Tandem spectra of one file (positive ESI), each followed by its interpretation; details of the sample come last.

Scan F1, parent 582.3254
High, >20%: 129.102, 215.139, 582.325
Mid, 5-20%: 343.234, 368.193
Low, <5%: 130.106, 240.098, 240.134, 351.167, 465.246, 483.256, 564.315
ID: Ion C26H44N7O8+, likely [M+H]+ of C26H43N7O8; structure open. Likely class: Polypeptides. (p = 0.96). Observed at 37 s.
Peak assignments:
- m/z 215.139 C10H19N2O3+
- m/z 240.134 C11H18N3O3+
- m/z 343.234 C16H31N4O4+
- m/z 351.167 C16H23N4O5+
- m/z 368.193 C16H26N5O5+
- m/z 582.325 precursor

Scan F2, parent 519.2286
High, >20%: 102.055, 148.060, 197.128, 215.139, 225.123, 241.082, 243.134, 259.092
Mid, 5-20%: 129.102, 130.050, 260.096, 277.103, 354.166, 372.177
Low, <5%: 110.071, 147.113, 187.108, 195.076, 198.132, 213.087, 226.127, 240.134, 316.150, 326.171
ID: Ion C21H35N4O11+, likely [M+H]+ of C21H34N4O11; structure open. Likely class: Polypeptides. (p = 0.97). Observed at 40 s.
Possible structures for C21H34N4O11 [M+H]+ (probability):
- CC(C)CC(NC(=O)C(N)CCC(=O)O)C(=O)NC(CCC(=O)O)C(=O)NC(CCC(=O)O)C(=O)O (in silico) (0.15)
- none of these (0.85)
Peak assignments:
- m/z 102.055 C4H8NO2+
- m/z 130.050 C5H8NO3+
- m/z 148.060 C5H10NO4+
- m/z 197.128 C10H17N2O2+
- m/z 213.087 C9H13N2O4+
- m/z 215.139 C10H19N2O3+
- m/z 225.123 C11H17N2O3+
- m/z 241.082 C10H13N2O5+
- m/z 243.134 C11H19N2O4+
- m/z 259.092 C10H15N2O6+
- m/z 277.103 C10H17N2O7+
- m/z 326.171 C15H24N3O5+
- m/z 354.166 C16H24N3O6+
- m/z 372.177 C16H26N3O7+

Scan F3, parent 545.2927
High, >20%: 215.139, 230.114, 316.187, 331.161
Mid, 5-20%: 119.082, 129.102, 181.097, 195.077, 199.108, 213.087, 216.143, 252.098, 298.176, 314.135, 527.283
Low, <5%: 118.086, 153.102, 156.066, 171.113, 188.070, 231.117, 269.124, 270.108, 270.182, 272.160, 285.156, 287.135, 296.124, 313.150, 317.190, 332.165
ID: Ion C23H41N6O9+, likely [M+H]+ of C23H40N6O9; structure open. Likely class: Carboxylic acids and derivatives. (p = 0.98). Observed at 56 s.
Possible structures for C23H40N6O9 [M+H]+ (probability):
- CC(C)C(NC(=O)C1CCCN1C(=O)C(NC(=O)C(CCC(N)=O)NC(=O)C(N)C(C)O)C(C)O)C(=O)O (in silico) (0.22)
- none of these (0.78)
Peak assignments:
- m/z 119.082 C4H11N2O2+
- m/z 181.097 C9H13N2O2+
- m/z 195.077 C9H11N2O3+
- m/z 199.108 C9H15N2O3+
- m/z 213.087 C9H13N2O4+
- m/z 215.139 C10H19N2O3+
- m/z 230.114 C9H16N3O4+
- m/z 252.098 C11H14N3O4+
- m/z 296.124 C13H18N3O5+
- m/z 298.176 C14H24N3O4+
- m/z 314.135 C13H20N3O6+
- m/z 316.187 C14H26N3O5+
- m/z 331.161 C13H23N4O6+
- m/z 527.283 C23H39N6O8+ (H2O lost)

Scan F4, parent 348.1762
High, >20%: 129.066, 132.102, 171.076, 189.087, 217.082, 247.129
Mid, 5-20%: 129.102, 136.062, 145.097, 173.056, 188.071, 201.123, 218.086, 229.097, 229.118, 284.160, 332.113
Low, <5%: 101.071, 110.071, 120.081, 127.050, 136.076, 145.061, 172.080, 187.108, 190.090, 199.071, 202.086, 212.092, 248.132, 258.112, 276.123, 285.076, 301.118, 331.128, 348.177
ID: Ion C14H26N3O7+, likely [M+H]+ of C14H25N3O7; structure open. (p = 0.96). Observed at 57 s.
Peak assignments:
- m/z 101.071 C4H9N2O+
- m/z 129.066 C5H9N2O2+
- m/z 132.102 C6H14NO2+
- m/z 145.061 C5H9N2O3+
- m/z 145.097 C6H13N2O2+
- m/z 171.076 C7H11N2O3+
- m/z 173.056 C6H9N2O4+
- m/z 188.071 C11H10NO2+
- m/z 189.087 C7H13N2O4+
- m/z 199.071 C8H11N2O4+
- m/z 201.123 C9H17N2O3+
- m/z 212.092 C10H14NO4+
- m/z 217.082 C8H13N2O5+
- m/z 229.097 C13H13N2O2+
- m/z 229.118 C10H17N2O4+
- m/z 247.129 C10H19N2O5+
- m/z 284.160 C13H22N3O4+ (CH2O2 + H2O lost)
- m/z 348.177 precursor

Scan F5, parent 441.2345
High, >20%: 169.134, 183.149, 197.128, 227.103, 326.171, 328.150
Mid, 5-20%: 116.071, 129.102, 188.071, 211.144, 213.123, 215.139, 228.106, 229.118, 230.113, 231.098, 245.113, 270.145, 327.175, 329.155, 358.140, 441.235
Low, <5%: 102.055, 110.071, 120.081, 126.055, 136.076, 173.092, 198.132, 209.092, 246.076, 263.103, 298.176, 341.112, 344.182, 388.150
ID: Ion C20H33N4O7+, likely [M+H]+ of C20H32N4O7; structure open. Likely class: Polypeptides. (p = 0.95). Observed at 57 s.
Possible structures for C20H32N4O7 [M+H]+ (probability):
- CC(C)C(NC(=O)C1CCCN1)C(=O)NC(CCC(=O)O)C(=O)N1CCCC1C(=O)O (in silico) (0.22)
- none of these (0.78)
Peak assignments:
- m/z 116.071 C5H10NO2+
- m/z 126.055 C6H8NO2+
- m/z 169.134 C9H17N2O+
- m/z 183.149 C10H19N2O+
- m/z 188.071 C11H10NO2+
- m/z 197.128 C10H17N2O2+
- m/z 211.144 C11H19N2O2+
- m/z 213.123 C10H17N2O3+
- m/z 215.139 C10H19N2O3+
- m/z 227.103 C10H15N2O4+
- m/z 229.118 C10H17N2O4+
- m/z 230.113 C9H16N3O4+
- m/z 231.098 C9H15N2O5+
- m/z 245.113 C10H17N2O5+
- m/z 270.145 C12H20N3O4+
- m/z 298.176 C14H24N3O4+
- m/z 326.171 C15H24N3O5+
- m/z 328.150 C14H22N3O6+
- m/z 441.235 precursor

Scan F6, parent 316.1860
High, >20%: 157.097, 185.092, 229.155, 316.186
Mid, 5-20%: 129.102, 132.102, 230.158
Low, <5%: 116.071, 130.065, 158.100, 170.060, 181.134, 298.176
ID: The ion is C14H26N3O5+. (p = 1.00) Possibly an in-source product of F3. Observed at 59 s.
Peak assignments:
- m/z 132.102 C6H14NO2+
- m/z 157.097 C7H13N2O2+
- m/z 185.092 C8H13N2O3+
- m/z 229.155 C11H21N2O3+ (C3H5NO2 lost)
- m/z 316.186 precursor

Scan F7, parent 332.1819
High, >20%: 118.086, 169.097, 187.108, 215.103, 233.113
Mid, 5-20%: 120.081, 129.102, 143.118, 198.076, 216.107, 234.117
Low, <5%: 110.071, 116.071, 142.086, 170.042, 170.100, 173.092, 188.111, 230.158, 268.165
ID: Ion C14H26N3O6+, likely [M+H]+ of C14H25N3O6; structure open. (p = 0.98). Observed at 68 s.
Peak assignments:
- m/z 110.071 C5H8N3+
- m/z 118.086 C5H12NO2+
- m/z 143.118 C7H15N2O+
- m/z 169.097 C8H13N2O2+
- m/z 173.092 C7H13N2O3+
- m/z 187.108 C8H15N2O3+
- m/z 198.076 C9H12NO4+
- m/z 215.103 C9H15N2O4+
- m/z 233.113 C9H17N2O5+ (C5H9NO lost)

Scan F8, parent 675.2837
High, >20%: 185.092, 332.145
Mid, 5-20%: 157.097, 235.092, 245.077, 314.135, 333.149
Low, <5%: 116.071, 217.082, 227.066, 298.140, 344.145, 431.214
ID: Ion C27H43N6O14+, likely [M+H]+ of C27H42N6O14; structure open. Likely class: Polypeptides. (p = 0.99). Observed at 70 s.
Peak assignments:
- m/z 157.097 C7H13N2O2+
- m/z 185.092 C8H13N2O3+
- m/z 235.092 C8H15N2O6+
- m/z 314.135 C13H20N3O6+

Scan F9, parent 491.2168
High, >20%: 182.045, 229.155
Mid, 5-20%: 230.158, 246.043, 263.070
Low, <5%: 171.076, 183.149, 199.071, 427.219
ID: The ion is C20H35N4O8S+. Likely class: Polypeptides. (p = 1.00). Observed at 84 s.
Peak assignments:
- m/z 171.076 C7H11N2O3+
- m/z 182.045 C8H8NO4+
- m/z 183.149 C10H19N2O+
- m/z 229.155 C11H21N2O3+
- m/z 246.043 C9H12NO5S+

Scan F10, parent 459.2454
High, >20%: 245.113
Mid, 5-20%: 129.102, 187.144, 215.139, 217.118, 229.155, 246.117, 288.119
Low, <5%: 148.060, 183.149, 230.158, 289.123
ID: Ion C20H35N4O8+, likely [M+H]+ of C20H34N4O8; structure open. Likely class: Polypeptides. (p = 0.97). Observed at 89 s.
Peak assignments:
- m/z 187.144 C9H19N2O2+
- m/z 215.139 C10H19N2O3+
- m/z 217.118 C9H17N2O4+
- m/z 229.155 C11H21N2O3+
- m/z 245.113 C10H17N2O5+
- m/z 288.119 C11H18N3O6+

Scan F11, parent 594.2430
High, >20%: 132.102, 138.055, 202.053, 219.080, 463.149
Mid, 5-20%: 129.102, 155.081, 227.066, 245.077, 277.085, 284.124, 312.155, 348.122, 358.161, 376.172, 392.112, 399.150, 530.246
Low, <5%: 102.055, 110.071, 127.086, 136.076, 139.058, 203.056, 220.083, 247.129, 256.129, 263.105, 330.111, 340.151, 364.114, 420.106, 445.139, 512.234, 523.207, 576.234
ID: Ion C23H40N5O11S+, likely [M+H]+ of C23H39N5O11S; structure open. (p = 0.93). Observed at 91 s.
Peak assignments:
- m/z 132.102 C6H14NO2+
- m/z 138.055 C7H8NO2+
- m/z 155.081 C7H11N2O2+
- m/z 202.053 C8H12NO3S+
- m/z 227.066 C9H11N2O5+
- m/z 245.077 C9H13N2O6+
- m/z 247.129 C10H19N2O5+
- m/z 284.124 C12H18N3O5+
- m/z 312.155 C14H22N3O5+
- m/z 348.122 C13H22N3O6S+
- m/z 358.161 C15H24N3O7+
- m/z 376.172 C15H26N3O8+
- m/z 392.112 C14H22N3O8S+
- m/z 463.149 C17H27N4O9S+
- m/z 512.234 C22H34N5O9+ (CH6O2S lost)
- m/z 530.246 C22H36N5O10+ (CH4OS lost)

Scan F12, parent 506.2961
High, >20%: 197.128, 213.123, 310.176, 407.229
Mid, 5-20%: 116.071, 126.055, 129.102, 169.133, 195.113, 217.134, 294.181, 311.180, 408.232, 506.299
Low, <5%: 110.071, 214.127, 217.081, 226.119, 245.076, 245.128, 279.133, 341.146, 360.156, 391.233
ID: Ion C25H40N5O6+, likely [M+H]+ of C25H39N5O6; structure open. Likely class: Polypeptides. (p = 0.99). Observed at 92 s.
Possible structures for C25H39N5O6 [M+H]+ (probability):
- CC(C)C(N)C(=O)N1CCCC1C(=O)N1CCCC1C(=O)N1CCCC1C(=O)N1CCCC1C(=O)O (in silico) (0.20)
- none of these (0.80)
Peak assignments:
- m/z 116.071 C5H10NO2+
- m/z 126.055 C6H8NO2+
- m/z 169.133 C9H17N2O+
- m/z 195.113 C10H15N2O2+
- m/z 197.128 C10H17N2O2+
- m/z 213.123 C10H17N2O3+
- m/z 217.134 C13H17N2O+
- m/z 294.181 C15H24N3O3+
- m/z 310.176 C15H24N3O4+
- m/z 407.229 C20H31N4O5+ (C5H9NO lost)
- m/z 506.299 precursor

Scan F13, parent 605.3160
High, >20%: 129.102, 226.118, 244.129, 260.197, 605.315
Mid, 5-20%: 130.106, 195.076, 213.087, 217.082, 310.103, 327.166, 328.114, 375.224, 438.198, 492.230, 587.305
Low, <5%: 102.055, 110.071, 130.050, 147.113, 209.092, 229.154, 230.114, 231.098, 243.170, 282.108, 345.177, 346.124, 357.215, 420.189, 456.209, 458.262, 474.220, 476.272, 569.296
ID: Ion C25H45N6O11+, likely [M+H]+ of C25H44N6O11; structure open. (p = 0.93). Observed at 99 s.
Peak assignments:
- m/z 130.050 C5H8NO3+
- m/z 195.076 C9H11N2O3+
- m/z 213.087 C9H13N2O4+
- m/z 217.082 C8H13N2O5+
- m/z 226.118 C10H16N3O3+
- m/z 244.129 C10H18N3O4+
- m/z 260.197 C12H26N3O3+
- m/z 310.103 C13H16N3O6+
- m/z 375.224 C16H31N4O6+
- m/z 438.198 C18H32NO11+
- m/z 492.230 C19H34N5O10+
- m/z 587.305 C25H43N6O10+ (H2O lost)
- m/z 605.315 precursor

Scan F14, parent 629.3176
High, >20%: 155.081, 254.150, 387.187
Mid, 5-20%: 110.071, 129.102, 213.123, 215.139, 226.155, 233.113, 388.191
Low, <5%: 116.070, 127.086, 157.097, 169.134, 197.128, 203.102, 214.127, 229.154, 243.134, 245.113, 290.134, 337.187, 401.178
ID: Unassigned. Observed at 105 s.

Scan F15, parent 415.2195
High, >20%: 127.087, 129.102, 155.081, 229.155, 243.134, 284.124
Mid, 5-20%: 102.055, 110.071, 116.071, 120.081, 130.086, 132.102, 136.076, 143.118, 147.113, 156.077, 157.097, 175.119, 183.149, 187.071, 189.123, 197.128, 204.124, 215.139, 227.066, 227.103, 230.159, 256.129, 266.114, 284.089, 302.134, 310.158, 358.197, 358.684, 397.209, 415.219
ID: Ion C18H31N4O7+, likely [M+H]+ of C18H30N4O7; structure open. Likely class: Polypeptides. (p = 0.99). Observed at 110 s.
Peak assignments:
- m/z 102.055 C4H8NO2+
- m/z 110.071 C5H8N3+
- m/z 116.071 C5H10NO2+
- m/z 127.087 C6H11N2O+
- m/z 130.086 C6H12NO2+
- m/z 132.102 C6H14NO2+
- m/z 136.076 C8H10NO+
- m/z 143.118 C7H15N2O+
- m/z 147.113 C6H15N2O2+
- m/z 155.081 C7H11N2O2+
- m/z 156.077 C6H10N3O2+
- m/z 157.097 C7H13N2O2+
- m/z 175.119 C6H15N4O2+
- m/z 183.149 C10H19N2O+
- m/z 187.071 C7H11N2O4+
- m/z 189.123 C8H17N2O3+
- m/z 197.128 C10H17N2O2+
- m/z 215.139 C10H19N2O3+
- m/z 227.066 C9H11N2O5+
- m/z 227.103 C10H15N2O4+
- m/z 229.155 C11H21N2O3+
- m/z 243.134 C11H19N2O4+
- m/z 256.129 C11H18N3O4+
- m/z 266.114 C12H16N3O4+
- m/z 284.124 C12H18N3O5+
- m/z 302.134 C12H20N3O6+
- m/z 358.197 C16H28N3O6+ (C2H3NO lost)
- m/z 397.209 C18H29N4O6+ (H2O lost)
- m/z 415.219 precursor

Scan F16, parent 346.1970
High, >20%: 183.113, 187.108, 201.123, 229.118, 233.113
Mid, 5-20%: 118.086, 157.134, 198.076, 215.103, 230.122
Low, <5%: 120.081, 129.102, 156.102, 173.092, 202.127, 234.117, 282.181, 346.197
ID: Ion C15H28N3O6+, likely [M+H]+ of C15H27N3O6; structure open. (p = 1.00). Observed at 115 s.
Peak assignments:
- m/z 118.086 C5H12NO2+
- m/z 157.134 C8H17N2O+
- m/z 183.113 C9H15N2O2+
- m/z 187.108 C8H15N2O3+
- m/z 198.076 C9H12NO4+
- m/z 201.123 C9H17N2O3+
- m/z 215.103 C9H15N2O4+
- m/z 229.118 C10H17N2O4+
- m/z 233.113 C9H17N2O5+
- m/z 346.197 precursor

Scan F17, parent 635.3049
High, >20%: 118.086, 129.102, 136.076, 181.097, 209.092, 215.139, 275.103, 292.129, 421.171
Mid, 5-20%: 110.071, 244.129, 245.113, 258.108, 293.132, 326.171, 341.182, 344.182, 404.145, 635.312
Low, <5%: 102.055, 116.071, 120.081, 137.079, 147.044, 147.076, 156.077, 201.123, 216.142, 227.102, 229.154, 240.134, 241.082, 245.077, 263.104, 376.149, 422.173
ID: Ion C29H43N6O10+, likely [M+H]+ of C29H42N6O10; structure open. Likely class: Carboxylic acids and derivatives. (p = 0.97). Observed at 116 s.
Possible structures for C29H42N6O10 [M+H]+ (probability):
- CC(C)C(NC(=O)C1CCCN1C(=O)C(CCC(=O)O)NC(=O)C(CCC(N)=O)NC(=O)C(N)Cc1ccc(O)cc1)C(=O)O (in silico) (0.23)
- none of these (0.77)
Peak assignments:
- m/z 110.071 C5H8N3+
- m/z 118.086 C5H12NO2+
- m/z 136.076 C8H10NO+
- m/z 181.097 C9H13N2O2+
- m/z 209.092 C10H13N2O3+
- m/z 215.139 C10H19N2O3+
- m/z 227.102 C10H15N2O4+
- m/z 229.154 C11H21N2O3+
- m/z 244.129 C10H18N3O4+
- m/z 258.108 C10H16N3O5+
- m/z 292.129 C14H18N3O4+
- m/z 326.171 C15H24N3O5+
- m/z 344.182 C15H26N3O6+
- m/z 404.145 C19H22N3O7+
- m/z 421.171 C19H25N4O7+

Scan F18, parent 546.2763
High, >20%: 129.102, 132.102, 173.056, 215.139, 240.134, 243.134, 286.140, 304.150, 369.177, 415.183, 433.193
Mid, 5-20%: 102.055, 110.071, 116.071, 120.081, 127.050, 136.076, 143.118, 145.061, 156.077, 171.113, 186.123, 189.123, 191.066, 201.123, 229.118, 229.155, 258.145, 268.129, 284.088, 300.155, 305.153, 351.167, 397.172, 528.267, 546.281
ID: Ion C23H40N5O10+, likely [M+H]+ of C23H39N5O10; structure open. Likely class: Polypeptides. (p = 1.00). Observed at 118 s.
Peak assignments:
- m/z 102.055 C4H8NO2+
- m/z 110.071 C5H8N3+
- m/z 116.071 C5H10NO2+
- m/z 127.050 C5H7N2O2+
- m/z 132.102 C6H14NO2+
- m/z 136.076 C8H10NO+
- m/z 143.118 C7H15N2O+
- m/z 145.061 C5H9N2O3+
- m/z 156.077 C6H10N3O2+
- m/z 171.113 C8H15N2O2+
- m/z 173.056 C6H9N2O4+
- m/z 186.123 C8H16N3O2+
- m/z 189.123 C8H17N2O3+
- m/z 191.066 C6H11N2O5+
- m/z 201.123 C9H17N2O3+
- m/z 215.139 C10H19N2O3+
- m/z 229.118 C10H17N2O4+
- m/z 229.155 C11H21N2O3+
- m/z 240.134 C11H18N3O3+
- m/z 243.134 C11H19N2O4+
- m/z 258.145 C11H20N3O4+
- m/z 268.129 C12H18N3O4+
- m/z 284.088 C11H14N3O6+
- m/z 286.140 C12H20N3O5+
- m/z 300.155 C13H22N3O5+
- m/z 304.150 C12H22N3O6+
- m/z 351.167 C16H23N4O5+
- m/z 397.172 C17H25N4O7+
- m/z 415.183 C17H27N4O8+
- m/z 433.193 C17H29N4O9+
- m/z 528.267 C23H38N5O9+ (H2O lost)
- m/z 546.281 precursor

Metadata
Species: Streptomyces sp.
Mass spectrometer: Q Exactive
Preparation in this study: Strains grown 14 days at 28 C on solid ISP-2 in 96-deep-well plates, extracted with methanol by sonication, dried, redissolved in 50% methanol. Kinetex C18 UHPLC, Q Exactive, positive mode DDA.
Medium: ISP-2 agar
Method: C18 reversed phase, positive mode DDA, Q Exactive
Extract: methanol
Material: culture extract
Time: 14 days
Title: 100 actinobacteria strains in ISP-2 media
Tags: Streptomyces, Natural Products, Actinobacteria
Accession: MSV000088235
